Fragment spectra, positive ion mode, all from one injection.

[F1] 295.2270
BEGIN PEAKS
67.0546 <29> C5H7+
69.0703 <26> C5H9+
71.0859 <18> C5H11+
81.0701 <35> C6H9+
93.0700 <30> C7H9+
95.0857 <36> C7H11+
97.1014 <18> C7H13+
109.1013 <24> C8H13+
121.1012 <26> C9H13+
135.1172 <20> C10H15+
139.1120 <29> C9H15O+
151.1117 <22> C10H15O+
277.2166 <100> C18H29O2+ loss of H2O
295.2272 <76> precursor
END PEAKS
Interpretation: Ion formula C18H31O3+; adduct and structure open. Retention time: 10.8 min.

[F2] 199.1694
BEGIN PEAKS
55.0548 <26> C4H7+
57.0705 <28> C4H9+
69.0704 <45> C5H9+
81.0702 <52> C6H9+
83.0858 <75> C6H11+
97.1013 <47> C7H13+
107.0857 <48> C8H11+ loss of C4H12O2
115.9642 <94>
116.9686 <33>
121.1013 <35> C9H13+ loss of C3H10O2
158.1546 <29>
163.1484 <100> C12H19+ loss of 2 H2O
170.1776 <26>
181.1589 <27> C12H21O+ loss of H2O
END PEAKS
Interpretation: Ion formula C12H23O2+; adduct and structure open. Retention time: 10.8 min.
Chance of each structure: 0.09 5-Dodecanolide, CCCCCCCC1CCCC(=O)O1 as [M+H]+; 0.06 3-hydroxylauric acid, CCCCCCCCCC(O)CC(=O)O as [M+H-H2O]+; 0.04 12-Hydroxy lauric acid, O=C(O)CCCCCCCCCCCO as [M+H-H2O]+; 0.81 not listed

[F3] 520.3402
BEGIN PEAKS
60.0813 <5> C3H10N+
86.0966 <19> C5H12N+
104.1071 <82> C5H14NO+
125.0001 <6> C2H6O4P+
184.0736 <100> C5H15NO4P+
502.3311 <3>
520.3403 <10> precursor
END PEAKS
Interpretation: LPC 18:2, C26H50NO7P, [M+H]+; lysophosphatidylcholine by its class-specific fragments. Retention time: 10.9 min.

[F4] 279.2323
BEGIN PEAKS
67.0547 <63> C5H7+
69.0703 <9> C5H9+
81.0338 <18> C5H5O+
81.0702 <100> C6H9+
93.0699 <8> C7H9+
95.0857 <97> C7H11+
107.0857 <8> C8H11+
109.1014 <55> C8H13+
121.1013 <12> C9H13+
123.1170 <31> C9H15+
135.1170 <11> C10H15+
137.1327 <15> C10H17+
149.0235 <22>
279.2323 <55> precursor
END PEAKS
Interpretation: Ion formula C18H31O2+; adduct and structure open. Retention time: 10.9 min.

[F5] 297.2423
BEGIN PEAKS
57.0705 <21> C4H9+
67.0547 <48> C5H7+
69.0702 <19> C5H9+
81.0701 <94> C6H9+
83.0858 <19> C6H11+
93.0701 <22> C7H9+
95.0857 <100> C7H11+
109.1013 <50> C8H13+
121.1014 <30> C9H13+
123.1169 <31> C9H15+
135.1170 <26> C10H15+
147.1171 <19> C11H15+
155.1433 <30> C10H19O+
279.2324 <90> C18H31O2+ loss of H2O
END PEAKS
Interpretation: Ion formula C18H33O3+; adduct and structure open. Retention time: 10.9 min.

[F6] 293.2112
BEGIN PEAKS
57.0340 <11> C3H5O+
81.0701 <10> C6H9+
91.0542 <8> C7H7+
93.0700 <11> C7H9+
95.0856 <10> C7H11+
105.0700 <10> C8H9+
107.0857 <8> C8H11+
119.0857 <12> C9H11+
121.1013 <8> C9H13+
131.0857 <11> C10H11+
133.1014 <9> C10H13+
219.1746 <100> C15H23O+ loss of C3H6O2
275.2007 <15> C18H27O2+ loss of H2O
293.2115 <13> precursor
END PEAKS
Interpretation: Ion formula C18H29O3+; adduct and structure open. Retention time: 10.9 min.

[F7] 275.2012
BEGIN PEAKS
67.0546 <13> C5H7+
79.0544 <14> C6H7+
91.0543 <13> C7H7+
93.0699 <13> C7H9+
95.0856 <10> C7H11+
105.0703 <21> C8H9+
107.0855 <14> C8H11+
119.0859 <16> C9H11+
133.1014 <26> C10H13+
145.1012 <11> C11H13+
147.1171 <22> C11H15+
149.0966 <19> C10H13O+
257.1897 <12> C18H25O+ loss of H2O
275.2007 <100> precursor
END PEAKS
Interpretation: Ion formula C18H27O2+; adduct and structure open. Retention time: 11.0 min.

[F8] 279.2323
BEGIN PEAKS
67.0547 <60> C5H7+
69.0703 <8> C5H9+
81.0702 <89> C6H9+
95.0857 <100> C7H11+
107.0856 <7> C8H11+
109.1014 <79> C8H13+
121.1014 <8> C9H13+
123.1170 <43> C9H15+
137.1327 <13> C10H17+
167.0858 <14>
195.0808 <11>
223.0757 <28>
251.0707 <18>
279.2323 <54> precursor
END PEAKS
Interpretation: Ion formula C18H31O2+; adduct and structure open. Class: Fatty Acyls. Retention time: 11.0 min.

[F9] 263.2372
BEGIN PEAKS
67.0547 <34> C5H7+
81.0702 <53> C6H9+
93.0700 <15> C7H9+
95.0857 <56> C7H11+
107.0859 <18> C8H11+
109.1014 <38> C8H13+
121.1013 <21> C9H13+
123.1170 <20> C9H15+
133.1011 <16> C10H13+
135.1167 <14> C10H15+
147.1172 <14> C11H15+
161.1326 <13> C12H17+
245.2267 <42> C18H29+ loss of H2O
263.2373 <100> precursor
END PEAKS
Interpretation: Ion formula C18H31O+; adduct and structure open. Retention time: 11.0 min.

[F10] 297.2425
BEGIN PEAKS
57.0705 <24> C4H9+
67.0547 <23> C5H7+
71.0859 <14> C5H11+
81.0701 <41> C6H9+
85.0649 <21> C5H9O+
93.0701 <13> C7H9+
95.0857 <38> C7H11+
97.1012 <13> C7H13+
107.0856 <13> C8H11+
109.1012 <20> C8H13+
113.0599 <17> C6H9O2+
121.1014 <20> C9H13+
135.1169 <16> C10H15+
279.2322 <100> C18H31O2+ loss of H2O
END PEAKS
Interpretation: Ion formula C18H33O3+; adduct and structure open. Retention time: 11.0 min.

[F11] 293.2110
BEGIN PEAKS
67.0547 <23> C5H7+
79.0546 <35> C6H7+
81.0701 <22> C6H9+
93.0701 <42> C7H9+
105.0700 <25> C8H9+
107.0857 <36> C8H11+
109.1014 <20> C8H13+
119.0857 <24> C9H11+
121.1013 <25> C9H13+
133.1015 <32> C10H13+
147.1170 <26> C11H15+
149.0963 <22> C10H13O+
275.2009 <100> C18H27O2+ loss of H2O
293.2105 <36> precursor
END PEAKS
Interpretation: Ion formula C18H29O3+; adduct and structure open. Class: Fatty Acyls. Retention time: 11.0 min.

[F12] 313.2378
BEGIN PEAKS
67.0547 <16> C5H7+
69.0703 <18> C5H9+
81.0702 <29> C6H9+
83.0858 <19> C6H11+
93.0700 <27> C7H9+
95.0857 <28> C7H11+
97.1013 <18> C7H13+
107.0857 <21> C8H11+
121.1013 <51> C9H13+
133.1013 <18> C10H13+
135.1169 <29> C10H15+
231.2110 <22> C17H27+ loss of CH6O4
277.2166 <100> C18H29O2+ loss of 2 H2O
313.2382 <72> precursor
END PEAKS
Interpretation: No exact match. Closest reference: FA 18:2;O3 ([M+H-H2O]+ 311.2217), shifted by +2.0157 (+H2). That gives C18H33O4+. Most simply two more hydrogens (a reduced form), position undetermined. The formula is firmer than the structure. Retention time: 11.1 min.

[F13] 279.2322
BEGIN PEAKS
67.0547 <68> C5H7+
69.0704 <10> C5H9+
81.0702 <100> C6H9+
93.0700 <11> C7H9+
95.0857 <98> C7H11+
107.0856 <11> C8H11+
109.1013 <49> C8H13+
121.1013 <13> C9H13+
123.1169 <23> C9H15+
135.1169 <13> C10H15+
137.1326 <16> C10H17+
173.1326 <10>
261.2214 <10> C18H29O+ loss of H2O
279.2322 <65> precursor
END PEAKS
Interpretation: Ion formula C18H31O2+; adduct and structure open. Class: Fatty Acyls. Retention time: 11.1 min.

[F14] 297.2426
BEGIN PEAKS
57.0704 <15> C4H9+
67.0547 <14> C5H7+
69.0703 <16> C5H9+
81.0701 <38> C6H9+
83.0857 <23> C6H11+
93.0700 <14> C7H9+
95.0857 <50> C7H11+
97.1014 <14> C7H13+
107.0857 <14> C8H11+
109.1013 <36> C8H13+
121.1013 <22> C9H13+
123.1170 <18> C9H15+
257.2112 <15> C15H29O3+ loss of C3H4
279.2323 <100> C18H31O2+ loss of H2O
END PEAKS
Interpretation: Ion formula C18H33O3+; adduct and structure open. Retention time: 11.1 min.

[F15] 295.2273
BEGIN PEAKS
67.0547 <19> C5H7+
71.0859 <46> C5H11+
79.0545 <19> C6H7+
81.0702 <28> C6H9+
93.0701 <36> C7H9+
95.0857 <22> C7H11+
99.0806 <34> C6H11O+
107.0857 <25> C8H11+
121.1013 <27> C9H13+
135.1170 <39> C10H15+
151.1120 <15> C10H15O+
161.1327 <15> C12H17+
179.1433 <100> C12H19O+
277.2166 <49> C18H29O2+ loss of H2O
END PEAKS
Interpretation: Lipid FA 18:3;O (C18H30O3, [M+H]+), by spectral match. Only the carbons, unsaturation and extra oxygens of the chain are known. Retention time: 11.2 min.

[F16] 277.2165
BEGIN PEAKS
67.0547 <19> C5H7+
71.0860 <27> C5H11+
79.0546 <27> C6H7+
81.0702 <32> C6H9+
93.0700 <50> C7H9+
95.0857 <25> C7H11+
99.0806 <17> C6H11O+
107.0857 <44> C8H11+
121.1013 <44> C9H13+
135.1170 <50> C10H15+
149.1328 <25> C11H17+
179.1433 <34> C12H19O+ loss of C6H10O
235.1694 <16> C15H23O2+ loss of C3H6
277.2166 <100> precursor
END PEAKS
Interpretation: Ion formula C18H29O2+; adduct and structure open. Retention time: 11.2 min.

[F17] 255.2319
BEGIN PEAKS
55.0547 <46> C4H7+
57.0704 <98> C4H9+
69.0703 <91> C5H9+
71.0860 <75> C5H11+
81.0701 <88> C6H9+
83.0858 <100> C6H11+
95.0856 <82> C7H11+
97.1013 <68> C7H13+
107.0858 <43> C8H11+
109.1012 <67> C8H13+
121.1011 <62> C9H13+
135.1170 <80> C10H15+
149.1327 <62>
219.2111 <99> C16H27+ loss of 2 H2O
END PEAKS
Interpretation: Ion formula C16H31O2+; adduct and structure open. Class: Fatty Acyls. Retention time: 11.2 min.

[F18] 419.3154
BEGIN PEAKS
57.0705 <40> C4H9+
71.0860 <100> C5H11+
85.1014 <54> C6H13+
127.1482 <2>
149.0236 <62> C8H5O3+
167.0346 <3>
END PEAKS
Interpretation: Level 4: C26H42O4 | [M+H]+. Retention time: 11.2 min.

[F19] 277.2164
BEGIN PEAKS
67.0547 <14> C5H7+
69.0703 <13> C5H9+
79.0545 <15> C6H7+
81.0702 <21> C6H9+
93.0700 <28> C7H9+
95.0493 <13> C6H7O+
105.0700 <12> C8H9+
107.0857 <21> C8H11+
121.1014 <11> C9H13+
135.1171 <13> C10H15+
147.1172 <11> C11H15+
149.1327 <11> C11H17+
151.1119 <13> C10H15O+
277.2159 <100> precursor
END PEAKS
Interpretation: Ion formula C18H29O2+; adduct and structure open. Retention time: 11.3 min.

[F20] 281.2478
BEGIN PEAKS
69.0703 <13> C5H9+
71.0496 <19> C4H7O+
81.0702 <18> C6H9+
83.0858 <10> C6H11+
93.0701 <9> C7H9+
95.0857 <14> C7H11+
99.0442 <100> C5H7O2+
107.0857 <11> C8H11+
121.1014 <13> C9H13+
127.0755 <19> C7H11O2+
135.1170 <10> C10H15+
205.1954 <16> C15H25+ loss of C3H8O2
245.2267 <21> C18H29+ loss of 2 H2O
281.2480 <20> precursor
END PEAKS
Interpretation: Ion formula C18H33O2+; adduct and structure open. Retention time: 11.3 min.
Chance of each structure for C18H32O2 [M+H]+: 0.06 octadec-9-ene-2,5-dione, CCCCCCCCC=CCCCC(=O)CCC(C)=O; 0.94 not listed

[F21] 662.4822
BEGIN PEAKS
57.0704 <10> C4H9+
71.0859 <27> C5H11+
85.1014 <23> C6H13+
87.0443 <17> C4H7O2+
89.0599 <100>
121.0651 <20> C8H9O+
133.0861 <66>
165.0915 <7> C10H13O2+
177.1125 <10>
247.2060 <23> C17H27O+
273.2222 <6> C19H29O+
291.2318 <30> C19H31O2+
292.2340 <6>
335.2592 <6> C21H35O3+
END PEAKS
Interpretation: Likely formula C35H64O10 ([M+NH4]+, ion C35H68NO10+). Retention time: 11.3 min.
Chance of each structure for C35H64O10 [M+NH4]+: 0.14 CCCCCCCCCc1ccc(OCCOCCOCCOCCOCCOCCOCCOCCOCCOCC)cc1; 0.05 CCCCCCCCCCCc1ccc(OCCOCCOCCOCCOCCOCCOCCOCCOCCO)cc1 (in silico); 0.81 not listed

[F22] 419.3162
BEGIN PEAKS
57.0705 <47> C4H9+
71.0860 <100> C5H11+
85.1014 <56> C6H13+
127.1485 <3>
149.0236 <63> C8H5O3+
167.0343 <2>
END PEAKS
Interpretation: Formula only (level 4): C26H42O4, [M+H]+. Retention time: 11.3 min.

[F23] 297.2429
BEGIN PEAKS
57.0704 <25> C4H9+
67.0547 <25> C5H7+
71.0859 <41> C5H11+
81.0702 <63> C6H9+
85.1014 <21> C6H13+
95.0857 <60> C7H11+
109.0650 <89> C7H9O+
109.1014 <28> C8H13+
153.0912 <22> C9H13O2+
155.1432 <34> C10H19O+
221.1903 <60> C15H25O+ loss of C3H8O2
261.2217 <23> C18H29O+ loss of 2 H2O
279.2323 <100> C18H31O2+ loss of H2O
297.2424 <22> precursor
END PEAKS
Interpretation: Ion formula C18H33O3+; adduct and structure open. Retention time: 11.3 min.

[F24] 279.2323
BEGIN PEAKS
57.0704 <27> C4H9+
67.0547 <28> C5H7+
71.0859 <39> C5H11+
81.0701 <60> C6H9+
85.1014 <17> C6H13+
95.0857 <51> C7H11+
99.0442 <18> C5H7O2+
109.0649 <100> C7H9O+
109.1013 <19> C8H13+
149.0235 <45>
155.1432 <29> C10H19O+
221.1903 <61> C15H25O+ loss of C3H6O
261.2217 <21> C18H29O+ loss of H2O
279.2321 <81> precursor
END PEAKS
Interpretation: Ion formula C18H31O2+; adduct and structure open. Retention time: 11.3 min.

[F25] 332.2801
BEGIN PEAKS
57.0704 <19> C4H9+
67.0547 <20> C5H7+
69.0703 <15> C5H9+
71.0859 <36> C5H11+
81.0702 <48> C6H9+
85.0652 <11> C5H9O+
85.1013 <20> C6H13+
93.0701 <13> C7H9+
95.0494 <11> C6H7O+
95.0857 <40> C7H11+
109.0650 <100> C7H9O+
109.1014 <12> C8H13+
221.1903 <46> C15H25O+
279.2325 <11> C18H31O2+ loss of 2 H2O + NH3
END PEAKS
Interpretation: Likely formula C18H34O4 ([M+NH4]+, ion C18H38NO4+). Retention time: 11.3 min.

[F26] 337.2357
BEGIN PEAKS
67.0548 <9> C5H7+
81.0701 <8> C6H9+
83.0858 <5> C6H11+
95.0856 <8> C7H11+
109.0263 <5> C4H6NaO2+
109.1012 <4> C8H13+
123.1172 <4>
125.0211 <56> C4H6NaO3+
153.0525 <100> C6H10NaO3+
179.0681 <12> C8H12NaO3+
193.0837 <11> C9H14NaO3+
249.1824 <10> C14H26NaO2+ loss of C4H8O2
319.2244 <7> C18H32NaO3+ loss of H2O
337.2358 <30> precursor
END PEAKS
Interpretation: Ion formula C18H34NaO4+; adduct and structure open. Another ion of the same compound would help confirm this. Retention time: 11.4 min.

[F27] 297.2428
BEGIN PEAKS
57.0704 <2>
67.0546 <2>
71.0860 <2>
81.0702 <5> C6H9+
83.0858 <3>
95.0493 <100> C6H7O+
95.0857 <7> C7H11+
99.0442 <3>
109.1014 <4>
121.1013 <3>
203.1799 <3>
221.1904 <24> C15H25O+ loss of C3H8O2
279.2323 <13> C18H31O2+ loss of H2O
297.2440 <4> precursor
END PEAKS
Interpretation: Ion formula C18H33O3+; adduct and structure open. Retention time: 11.4 min.

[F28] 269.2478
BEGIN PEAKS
55.0548 <6> C4H7+
67.0546 <6> C5H7+
69.0703 <17> C5H9+
81.0702 <23> C6H9+
83.0858 <17> C6H11+
93.0700 <6> C7H9+
95.0857 <34> C7H11+
97.1014 <12> C7H13+
109.1013 <19> C8H13+
123.1169 <7> C9H15+
135.1170 <10> C10H15+
149.1328 <6>
228.2330 <14>
269.2480 <100> precursor
END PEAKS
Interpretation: Ion formula C17H33O2+; adduct and structure open. Retention time: 11.5 min.

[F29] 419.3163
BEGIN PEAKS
57.0705 <46> C4H9+
71.0860 <100> C5H11+
85.1014 <59> C6H13+
149.0237 <60> C8H5O3+
167.0341 <2>
END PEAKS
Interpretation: Ion C26H43O4+; neutral C26H42O4, RDBE 6; structure open. Retention time: 11.5 min.

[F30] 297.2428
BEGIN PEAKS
57.0704 <34> C4H9+
71.0859 <20> C5H11+
81.0338 <78> C5H5O+
81.0702 <25> C6H9+
83.0858 <20> C6H11+
85.1014 <20> C6H13+
95.0493 <69> C6H7O+
95.0857 <65> C7H11+
97.0650 <26> C6H9O+
99.0442 <46> C5H7O2+
109.1013 <34> C8H13+
139.0755 <100> C8H11O2+
183.1745 <17> C12H23O+
279.2323 <38> C18H31O2+ loss of H2O
END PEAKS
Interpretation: Ion formula C18H33O3+; adduct and structure open. Retention time: 11.5 min.

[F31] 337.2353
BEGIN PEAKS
67.0547 <3>
69.0703 <4>
81.0702 <6> C6H9+
83.0858 <5> C6H11+
95.0858 <4> C7H11+
125.0211 <46> C4H6NaO3+
139.0368 <100> C5H8NaO3+
165.0528 <10> C7H10NaO3+
179.0676 <20> C8H12NaO3+
319.2262 <5>
337.2348 <37> precursor
END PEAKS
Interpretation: Ion formula C18H34NaO4+; adduct and structure open. Another ion of the same compound would help confirm this. Retention time: 11.5 min.

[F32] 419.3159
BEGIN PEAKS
57.0704 <44> C4H9+
71.0859 <100> C5H11+
85.1014 <61> C6H13+
127.1489 <3>
149.0235 <68> C8H5O3+
END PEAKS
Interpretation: Best formula C26H42O4 as [M+H]+; not identified further. Retention time: 11.6 min.

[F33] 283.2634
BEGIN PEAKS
55.0548 <11> C4H7+
57.0705 <7> C4H9+
67.0547 <10> C5H7+
69.0703 <24> C5H9+
81.0702 <24> C6H9+
83.0858 <22> C6H11+
95.0857 <33> C7H11+
97.1013 <15> C7H13+
107.0858 <8> C8H11+
109.1013 <23> C8H13+
121.1013 <8> C9H13+
123.1169 <10> C9H15+
135.1170 <10> C10H15+
283.2635 <100> precursor
END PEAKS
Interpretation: Likely formula C18H34O2 ([M+H]+, ion C18H35O2+). Retention time: 11.6 min.

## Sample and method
Instrument: Q Exactive
Study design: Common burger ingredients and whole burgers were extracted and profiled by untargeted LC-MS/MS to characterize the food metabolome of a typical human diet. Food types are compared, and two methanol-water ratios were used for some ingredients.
Extract: methanol-water 1:1
Method: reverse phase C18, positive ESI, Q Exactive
Material: Burger
Title: Burger ingredients common human diet
MassIVE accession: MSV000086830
